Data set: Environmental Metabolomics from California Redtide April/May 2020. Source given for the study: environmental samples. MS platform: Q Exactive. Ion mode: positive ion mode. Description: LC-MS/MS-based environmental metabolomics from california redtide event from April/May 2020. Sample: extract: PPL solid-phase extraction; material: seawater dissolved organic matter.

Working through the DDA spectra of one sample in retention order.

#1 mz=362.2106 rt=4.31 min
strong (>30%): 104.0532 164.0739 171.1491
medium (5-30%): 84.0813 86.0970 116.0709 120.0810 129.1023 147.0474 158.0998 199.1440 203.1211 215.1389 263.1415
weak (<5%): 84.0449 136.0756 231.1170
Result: Ion C16H32N3O4S+, likely [M+H]+ of C16H31N3O4S; structure open.
Peak assignments: 215.1389 C10H19N2O3+ (C6H13NOS lost); 203.1211 C9H19N2OS+ (C7H13NO3 lost); 199.1440 C10H19N2O2+ (C6H13NO2S lost); 171.1491 C9H19N2O+ (C7H13NO3S lost); 164.0739 C6H14NO2S+ (C10H18N2O2 lost); 158.0998 C8H16NS+; 147.0474 C6H11O2S+; 129.1023 C6H13N2O+; 120.0810 C8H10N+; 116.0709 C5H10NO2+; 104.0532 C4H10NS+; 86.0970 C5H12N+; 84.0813 C5H10N+

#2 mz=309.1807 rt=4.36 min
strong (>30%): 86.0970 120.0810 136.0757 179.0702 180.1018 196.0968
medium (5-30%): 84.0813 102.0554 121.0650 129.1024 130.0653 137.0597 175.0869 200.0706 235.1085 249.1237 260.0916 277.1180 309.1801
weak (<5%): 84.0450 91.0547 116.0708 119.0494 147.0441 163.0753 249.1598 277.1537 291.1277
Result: Ion C16H25N2O4+, likely [M+H]+ of C16H24N2O4; structure open. Class: Carboxylic acids and derivatives.
Chance of each structure for C16H24N2O4 [M+H]+: COC(=O)C(Cc1ccc(O)cc1)NC(=O)C(N)CC(C)C: 30%; other: 70%
Peak assignments: 309.1801 C16H25N2O4+ (precursor); 249.1237 C13H17N2O3+ (C3H8O lost); 235.1085 C12H15N2O3+ (C4H10O lost); 196.0968 C10H14NO3+ (C6H11NO lost); 180.1018 C10H14NO2+ (C6H11NO2 lost); 179.0702 C10H11O3+ (C6H14N2O lost); 175.0869 C10H11N2O+ (C6H14O3 lost); 163.0753 C10H11O2+ (C6H14N2O2 lost); 147.0441 C9H7O2+ (C7H18N2O2 lost); 137.0597 C8H9O2+ (C8H16N2O2 lost); 136.0757 C8H10NO+ (C8H15NO3 lost); 130.0653 C9H8N+ (C7H17NO4 lost); 129.1024 C6H13N2O+ (C10H12O3 lost); 121.0650 C8H9O+ (C8H16N2O3 lost); 120.0810 C8H10N+ (C8H15NO4 lost); 119.0494 C8H7O+ (C8H18N2O3 lost); 102.0554 C4H8NO2+; 91.0547 C7H7+; 86.0970 C5H12N+; 84.0813 C5H10N+

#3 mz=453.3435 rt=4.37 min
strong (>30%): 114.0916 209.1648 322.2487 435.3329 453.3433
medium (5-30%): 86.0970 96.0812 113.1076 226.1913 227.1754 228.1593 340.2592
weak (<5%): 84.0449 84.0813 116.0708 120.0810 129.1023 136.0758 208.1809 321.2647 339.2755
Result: Ion formula C24H45N4O4+; adduct and structure open. Class: Lactams.
Peak assignments: 453.3433 C24H45N4O4+ (precursor); 435.3329 C24H43N4O3+ (H2O lost); 340.2592 C18H34N3O3+ (C6H11NO lost); 339.2755 C18H35N4O2+ (C6H10O2 lost); 322.2487 C18H32N3O2+ (C6H13NO2 lost); 228.1593 C12H22NO3+; 227.1754 C12H23N2O2+; 226.1913 C12H24N3O+; 209.1648 C12H21N2O+; 129.1023 C6H13N2O+; 120.0810 C8H10N+; 114.0916 C6H12NO+; 113.1076 C6H13N2+; 96.0812 C6H10N+; 86.0970 C5H12N+; 84.0813 C5H10N+

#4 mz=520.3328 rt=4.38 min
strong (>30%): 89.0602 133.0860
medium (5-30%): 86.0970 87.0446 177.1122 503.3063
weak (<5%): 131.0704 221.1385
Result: Ion formula C22H50NO12+; adduct and structure open. Class: Organooxygen compounds.
Peak assignments: 503.3063 C22H47O12+ (NH3 lost); 177.1122 C8H17O4+; 89.0602 C4H9O2+; 87.0446 C4H7O2+

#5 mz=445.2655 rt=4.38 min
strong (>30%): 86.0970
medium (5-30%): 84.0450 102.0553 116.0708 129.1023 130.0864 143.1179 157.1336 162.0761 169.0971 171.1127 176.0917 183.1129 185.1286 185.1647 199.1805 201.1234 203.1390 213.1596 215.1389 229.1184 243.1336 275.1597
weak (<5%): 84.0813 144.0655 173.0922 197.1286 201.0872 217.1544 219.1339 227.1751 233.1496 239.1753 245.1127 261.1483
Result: Ion C20H37N4O7+, likely [M+H]+ of C20H36N4O7; structure open.
Peak assignments: 275.1597 C12H23N2O5+ (C8H14N2O2 lost); 243.1336 C11H19N2O4+; 233.1496 C10H21N2O4+; 229.1184 C10H17N2O4+; 227.1751 C12H23N2O2+; 215.1389 C10H19N2O3+; 213.1596 C11H21N2O2+; 203.1390 C9H19N2O3+; 201.1234 C9H17N2O3+; 201.0872 C8H13N2O4+; 199.1805 C11H23N2O+; 185.1647 C10H21N2O+; 185.1286 C9H17N2O2+; 183.1129 C9H15N2O2+; 176.0917 C7H14NO4+; 171.1127 C8H15N2O2+; 169.0971 C8H13N2O2+; 162.0761 C6H12NO4+; 157.1336 C8H17N2O+; 144.0655 C6H10NO3+; 143.1179 C7H15N2O+; 130.0864 C6H12NO2+; 129.1023 C6H13N2O+; 116.0708 C5H10NO2+; 102.0553 C4H8NO2+; 86.0970 C5H12N+; 84.0813 C5H10N+; 84.0450 C4H6NO+

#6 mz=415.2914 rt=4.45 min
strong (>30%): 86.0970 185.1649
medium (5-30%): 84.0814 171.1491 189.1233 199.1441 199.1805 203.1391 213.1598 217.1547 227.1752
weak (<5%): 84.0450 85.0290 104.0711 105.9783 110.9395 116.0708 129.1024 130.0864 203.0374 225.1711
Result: Ion C20H39N4O5+, likely [M+H]+ of C20H38N4O5; structure open.
Peak assignments: 227.1752 C12H23N2O2+ (C8H16N2O3 lost); 225.1711 C11H21N4O+ (C9H18O4 lost); 217.1547 C10H21N2O3+ (C10H18N2O2 lost); 213.1598 C11H21N2O2+; 203.1391 C9H19N2O3+; 199.1805 C11H23N2O+; 199.1441 C10H19N2O2+; 189.1233 C8H17N2O3+; 185.1649 C10H21N2O+; 171.1491 C9H19N2O+; 129.1024 C6H13N2O+; 116.0708 C5H10NO2+; 86.0970 C5H12N+; 84.0814 C5H10N+; 84.0450 C4H6NO+

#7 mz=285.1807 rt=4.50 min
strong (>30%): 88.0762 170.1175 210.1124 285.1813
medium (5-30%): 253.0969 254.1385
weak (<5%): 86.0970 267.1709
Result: Ion formula probably C14H25N2O4+.
Peak assignments: 285.1813 C14H25N2O4+ (precursor); 254.1385 C13H20NO4+ (CH5N lost); 210.1124 C11H16NO3+ (C3H9NO lost); 170.1175 C9H16NO2+ (C5H9NO2 lost); 88.0762 C4H10NO+ (C10H15NO3 lost)

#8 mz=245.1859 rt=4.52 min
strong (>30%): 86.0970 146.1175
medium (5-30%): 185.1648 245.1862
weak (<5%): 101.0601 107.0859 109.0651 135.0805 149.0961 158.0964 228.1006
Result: Ion C12H25N2O3+, likely [M+H]+ of C12H24N2O3; structure open.
Chance of each structure for C12H24N2O3 [M+H]+: COC(=O)C(CC(C)C)NC(=O)C(N)C(C)C: 12%; other: 88%
Peak assignments: 245.1862 C12H25N2O3+ (precursor); 185.1648 C10H21N2O+ (C2H4O2 lost); 146.1175 C7H16NO2+ (C5H9NO lost); 107.0859 C8H11+ (C4H14N2O3 lost); 101.0601 C5H9O2+ (C7H16N2O lost); 86.0970 C5H12N+ (C7H13NO3 lost)

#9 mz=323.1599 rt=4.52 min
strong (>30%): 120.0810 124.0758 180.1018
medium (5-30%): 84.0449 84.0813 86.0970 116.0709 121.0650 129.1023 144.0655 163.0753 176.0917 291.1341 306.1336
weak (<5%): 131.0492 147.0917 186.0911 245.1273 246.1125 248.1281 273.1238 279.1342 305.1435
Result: Ion C16H23N2O5+, likely [M+H]+ of C16H22N2O5; structure open. Class: Carboxylic acids and derivatives.
Chance of each structure for C16H22N2O5 [M+H]+: COC(=O)C(N)CCC(=O)NC(Cc1ccccc1)C(=O)OC (in silico): 19%; other: 81%
Peak assignments: 306.1336 C16H20NO5+ (NH3 lost); 291.1341 C15H19N2O4+ (CH4O lost); 279.1342 C14H19N2O4+ (C2H4O lost); 273.1238 C15H17N2O3+ (CH6O2 lost); 246.1125 C14H16NO3+ (C2H7NO2 lost); 186.0911 C12H12NO+ (C4H11NO4 lost); 180.1018 C10H14NO2+ (C6H9NO3 lost); 176.0917 C7H14NO4+ (C9H9NO lost); 163.0753 C10H11O2+ (C6H12N2O3 lost); 147.0917 C9H11N2+ (C7H12O5 lost); 144.0655 C6H10NO3+ (C10H13NO2 lost); 131.0492 C9H7O+ (C7H16N2O4 lost); 129.1023 C6H13N2O+ (C10H10O4 lost); 124.0758 C7H10NO+ (C9H13NO4 lost); 121.0650 C8H9O+; 120.0810 C8H10N+; 116.0709 C5H10NO2+; 86.0970 C5H12N+; 84.0813 C5H10N+; 84.0449 C4H6NO+

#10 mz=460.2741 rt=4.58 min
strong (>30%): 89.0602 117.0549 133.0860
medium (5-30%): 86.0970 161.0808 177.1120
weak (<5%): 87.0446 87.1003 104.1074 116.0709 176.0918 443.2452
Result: Ion C19H42NO11+, likely [M+NH4]+ of C19H38O11; structure open. Class: Carboxylic acids and derivatives.
Chance of each structure for C19H38O11 [M+NH4]+: COC(=O)COCCOCCOCCOCCOCCOCCOCCOCCO: 32%; O=C(O)CCOCCOCCOCCOCCOCCOCCOCCOCCO: 16%; other: 52%
Peak assignments: 177.1120 C8H17O4+; 176.0918 C7H14NO4+; 161.0808 C7H13O4+; 117.0549 C5H9O3+; 89.0602 C4H9O2+; 87.0446 C4H7O2+

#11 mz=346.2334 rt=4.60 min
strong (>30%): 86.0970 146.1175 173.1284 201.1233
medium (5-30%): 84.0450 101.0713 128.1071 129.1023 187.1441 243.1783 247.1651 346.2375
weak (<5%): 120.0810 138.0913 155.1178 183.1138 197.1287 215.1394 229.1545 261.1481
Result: Ion C16H32N3O5+, likely [M+H]+ of C16H31N3O5; structure open.
Peak assignments: 346.2375 C16H32N3O5+ (precursor); 247.1651 C11H23N2O4+ (C5H9NO lost); 201.1233 C9H17N2O3+ (C7H15NO2 lost); 187.1441 C9H19N2O2+ (C7H13NO3 lost); 173.1284 C8H17N2O2+ (C8H15NO3 lost); 155.1178 C8H15N2O+ (C8H17NO4 lost); 146.1175 C7H16NO2+; 129.1023 C6H13N2O+; 128.1071 C7H14NO+; 120.0810 C8H10N+; 101.0713 C4H9N2O+; 86.0970 C5H12N+; 84.0450 C4H6NO+

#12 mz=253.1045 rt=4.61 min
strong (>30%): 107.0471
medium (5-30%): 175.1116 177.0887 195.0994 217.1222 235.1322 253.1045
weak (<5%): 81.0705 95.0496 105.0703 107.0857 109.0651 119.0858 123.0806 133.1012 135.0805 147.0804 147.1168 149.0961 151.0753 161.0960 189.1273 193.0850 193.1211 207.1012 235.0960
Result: Ion formula C11H18NaO5+; adduct and structure open. This ion alone may not settle the call.
Peak assignments: 253.1045 C11H18NaO5+ (precursor); 195.0994 C9H16NaO3+ (C2H2O2 lost); 177.0887 C9H14NaO2+ (C2H4O3 lost); 119.0858 C9H11+ (C2H7NaO5 lost); 107.0471 C5H8NaO+ (C6H10O4 lost)

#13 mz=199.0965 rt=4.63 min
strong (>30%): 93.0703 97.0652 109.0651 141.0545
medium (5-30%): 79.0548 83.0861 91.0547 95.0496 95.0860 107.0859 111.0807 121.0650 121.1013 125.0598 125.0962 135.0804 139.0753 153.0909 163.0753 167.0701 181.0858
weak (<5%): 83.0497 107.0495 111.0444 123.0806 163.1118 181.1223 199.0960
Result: Ion formula C10H15O4+; adduct and structure open.
Peak assignments: 199.0960 C10H15O4+ (precursor); 181.0858 C10H13O3+ (H2O lost); 167.0701 C9H11O3+ (CH4O lost); 163.0753 C10H11O2+ (2 H2O lost); 153.0909 C9H13O2+ (CH2O2 lost); 141.0545 C7H9O3+ (C3H6O lost); 139.0753 C8H11O2+ (C2H4O2 lost); 125.0962 C8H13O+ (C2H2O3 lost); 125.0598 C7H9O2+ (C3H6O2 lost); 121.0650 C8H9O+ (C2H6O3 lost); 111.0807 C7H11O+ (C3H4O3 lost); 111.0444 C6H7O2+ (C4H8O2 lost); 109.0651 C7H9O+ (C3H6O3 lost); 107.0859 C8H11+ (C2H4O4 lost); 107.0495 C7H7O+ (C3H8O3 lost); 97.0652 C6H9O+ (C4H6O3 lost); 95.0860 C7H11+ (C3H4O4 lost); 95.0496 C6H7O+ (C4H8O3 lost); 93.0703 C7H9+ (C3H6O4 lost); 91.0547 C7H7+ (C3H8O4 lost); 83.0861 C6H11+ (C4H4O4 lost); 79.0548 C6H7+ (C4H8O4 lost)

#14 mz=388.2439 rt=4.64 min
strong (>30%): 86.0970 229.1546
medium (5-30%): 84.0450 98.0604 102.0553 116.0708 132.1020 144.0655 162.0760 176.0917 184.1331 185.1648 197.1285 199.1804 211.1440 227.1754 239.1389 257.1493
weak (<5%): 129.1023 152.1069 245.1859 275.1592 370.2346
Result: Ion C18H34N3O6+, likely [M+H]+ of C18H33N3O6; structure open.
Peak assignments: 257.1493 C12H21N2O4+ (C6H13NO2 lost); 239.1389 C12H19N2O3+ (C6H15NO3 lost); 229.1546 C11H21N2O3+ (C7H13NO3 lost); 227.1754 C12H23N2O2+ (C6H11NO4 lost); 211.1440 C11H19N2O2+ (C7H15NO4 lost); 199.1804 C11H23N2O+ (C7H11NO5 lost); 197.1285 C10H17N2O2+ (C8H17NO4 lost); 185.1648 C10H21N2O+; 184.1331 C10H18NO2+; 176.0917 C7H14NO4+; 162.0760 C6H12NO4+; 144.0655 C6H10NO3+; 132.1020 C6H14NO2+; 116.0708 C5H10NO2+; 102.0553 C4H8NO2+; 98.0604 C5H8NO+; 86.0970 C5H12N+; 84.0450 C4H6NO+

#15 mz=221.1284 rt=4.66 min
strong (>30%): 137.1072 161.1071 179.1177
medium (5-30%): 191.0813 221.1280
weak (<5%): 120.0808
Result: Ion C12H17N2O2+, likely [M+H]+ of C12H16N2O2; structure open. Class: Benzene and substituted derivatives.
Chance of each structure for C12H16N2O2 [M+H]+: N-(2-acetamido-4,5-dimethylphenyl)acetamide, CC(=O)Nc1cc(C)c(C)cc1NC(C)=O: 30%; other: 70%
Peak assignments: 221.1280 C12H17N2O2+ (precursor); 191.0813 C10H11N2O2+ (C2H6 lost); 179.1177 C10H15N2O+ (C2H2O lost); 161.1071 C10H13N2+ (C2H4O2 lost); 137.1072 C8H13N2+ (C4H4O2 lost)

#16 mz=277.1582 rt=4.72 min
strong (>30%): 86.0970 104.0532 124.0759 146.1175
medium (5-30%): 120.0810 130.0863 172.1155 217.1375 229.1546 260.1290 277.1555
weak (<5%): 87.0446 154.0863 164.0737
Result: Ion C12H25N2O3S+, likely [M+H]+ of C12H24N2O3S; structure open. Class: Carboxylic acids and derivatives.
Peak assignments: 277.1555 C12H25N2O3S+ (precursor); 229.1546 C11H21N2O3+ (CH4S lost); 217.1375 C10H21N2OS+ (C2H4O2 lost); 172.1155 C9H18NS+ (C3H7NO3 lost); 154.0863 C8H12NO2+ (C4H13NOS lost); 146.1175 C7H16NO2+ (C5H9NOS lost); 130.0863 C6H12NO2+ (C6H13NOS lost); 124.0759 C7H10NO+ (C5H15NO2S lost); 120.0810 C8H10N+ (C4H15NO3S lost); 104.0532 C4H10NS+ (C8H15NO3 lost); 87.0446 C4H7O2+ (C8H18N2OS lost); 86.0970 C5H12N+ (C7H13NO3S lost)

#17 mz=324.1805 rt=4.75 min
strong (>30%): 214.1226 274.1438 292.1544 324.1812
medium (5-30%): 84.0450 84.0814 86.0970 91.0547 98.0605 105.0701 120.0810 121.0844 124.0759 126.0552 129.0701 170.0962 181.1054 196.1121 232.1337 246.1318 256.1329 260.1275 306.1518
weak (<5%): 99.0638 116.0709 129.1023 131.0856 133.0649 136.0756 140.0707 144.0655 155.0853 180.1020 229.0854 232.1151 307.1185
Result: Ion formula probably C17H26NO5+.
Peak assignments: 324.1812 C17H26NO5+ (precursor); 292.1544 C16H22NO4+ (CH4O lost); 274.1438 C16H20NO3+ (CH6O2 lost); 260.1275 C15H18NO3+ (C2H8O2 lost); 256.1329 C16H18NO2+ (CH8O3 lost); 232.1337 C14H18NO2+ (C3H8O3 lost); 214.1226 C14H16NO+ (C3H10O4 lost); 196.1121 C14H14N+ (C3H12O5 lost); 170.0962 C12H12N+ (C5H14O5 lost); 136.0756 C8H10NO+ (C9H16O4 lost); 129.0701 C10H9+ (C7H17NO5 lost); 126.0552 C6H8NO2+ (C11H18O3 lost); 124.0759 C7H10NO+; 120.0810 C8H10N+; 116.0709 C5H10NO2+; 105.0701 C8H9+; 98.0605 C5H8NO+; 91.0547 C7H7+; 86.0970 C5H12N+; 84.0814 C5H10N+; 84.0450 C4H6NO+

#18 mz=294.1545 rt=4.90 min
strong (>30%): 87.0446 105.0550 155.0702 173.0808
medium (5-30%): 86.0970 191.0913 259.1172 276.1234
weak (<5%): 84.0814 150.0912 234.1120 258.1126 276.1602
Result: Ion formula C12H24NO7+; adduct and structure open. Class: Carboxylic acids and derivatives.
Peak assignments: 259.1172 C12H19O6+ (H2O + NH3 lost); 191.0913 C8H15O5+ (C4H9NO2 lost); 173.0808 C8H13O4+ (C4H11NO3 lost); 155.0702 C8H11O3+ (C4H13NO4 lost); 105.0550 C4H9O3+ (C8H15NO4 lost); 87.0446 C4H7O2+
